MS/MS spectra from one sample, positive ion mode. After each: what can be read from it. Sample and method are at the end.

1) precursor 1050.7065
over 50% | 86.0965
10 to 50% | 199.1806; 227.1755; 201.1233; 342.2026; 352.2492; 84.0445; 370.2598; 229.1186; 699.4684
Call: C54H96N7O13+; most likely C54H95N7O13 as [M+H]+. No structure assigned. Class: Peptidomimetics. RT = 5.8 min.
Annotated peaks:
  84.0445 C4H6NO+
  86.0965 C5H12N+
  199.1806 C11H23N2O+
  201.1233 C9H17N2O3+
  227.1755 C12H23N2O2+
  229.1186 C10H17N2O4+
  342.2026 C16H28N3O5+
Ranked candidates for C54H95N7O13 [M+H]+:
  CC(C)CCCCCCCCCC1CC(=O)NC(CCC(=O)O)C(=O)NC(CC(C)C)C(=O)NC(CC(C)C)C(=O)NC(CC(C)C)C(=O)NC(CC(=O)O)C(=O)NC(CC(C)C)C(=O)NC(CC(C)C)C(=O)O1 (in silico) 0.19
  [Ile4,7]Surfactin, CCCCCCCCCCCCC1CC(=O)NC(CCC(=O)O)C(=O)NC(CC(C)C)C(=O)NC(CC(C)C)C(=O)NC(C(C)CC)C(=O)NC(CC(=O)O)C(=O)NC(CC(C)C)C(=O)NC(C(C)CC)C(=O)O1 0.03
  not listed 0.78

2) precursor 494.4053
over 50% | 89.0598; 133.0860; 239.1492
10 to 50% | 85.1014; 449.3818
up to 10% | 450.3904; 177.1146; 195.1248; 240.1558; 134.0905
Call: C26H56NO7+; most likely C26H52O7 as [M+NH4]+. No structure assigned. RT = 5.9 min.
Annotated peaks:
  85.1014 C6H13+
  239.1492 C10H23O6+

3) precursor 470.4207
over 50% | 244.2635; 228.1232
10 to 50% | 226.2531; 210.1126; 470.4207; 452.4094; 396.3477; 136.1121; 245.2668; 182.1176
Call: Ion formula probably C28H56NO4+. RT = 5.9 min.
Annotated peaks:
  136.1121 C9H14N+
  182.1176 C10H16NO2+
  226.2531 C15H32N+
  244.2635 C15H34NO+
  396.3477 C24H46NO3+ (loss of C4H10O)
  452.4094 C28H54NO3+ (loss of H2O)
  470.4207 C28H56NO4+ precursor

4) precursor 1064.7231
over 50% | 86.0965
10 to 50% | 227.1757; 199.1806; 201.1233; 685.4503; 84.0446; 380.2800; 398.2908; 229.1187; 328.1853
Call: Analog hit: Surfactin A | CC(C)CCCCCCCC1CC(=O)NC(CCC(=O)O)C(=O)NC(CC(C)C)C(=O)NC(CC(C)C)C(=O)NC(C(C)C)C(=O)NC(CC(=O)O)C(=O)NC(CC(C)C)C(=O)NC(CC(C)C)C(=O)O1 | [M+H]+ | delta +56.0626 | +C4H8. Likely C55H97N7O13, observed as [M+H]+. The scaffold is a hypothesis. RT = 6.0 min.
Annotated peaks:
  84.0446 C4H6NO+
  86.0965 C5H12N+
  199.1806 C11H23N2O+
  201.1233 C9H17N2O3+
  227.1757 C12H23N2O2+
  229.1187 C10H17N2O4+
  328.1853 C13H24N6O4+•

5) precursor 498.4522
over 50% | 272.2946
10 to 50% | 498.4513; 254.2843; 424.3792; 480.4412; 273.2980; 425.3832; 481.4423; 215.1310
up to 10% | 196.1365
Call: Ion formula C30H60NO4+; adduct and structure open. RT = 6.2 min.
Annotated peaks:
  254.2843 C17H36N+
  272.2946 C17H38NO+
  424.3792 C26H50NO3+ (loss of C4H10O)
  480.4412 C30H58NO3+ (loss of H2O)
  498.4513 C30H60NO4+ precursor

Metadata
The study covers: Zea mays, Bacillus subtilis
Acquired on: Q-Exactive
Preparation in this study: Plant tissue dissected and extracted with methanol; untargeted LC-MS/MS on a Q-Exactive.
Sample metadata: extract: methanol
Dataset: Corn-Bacillus Interaction V
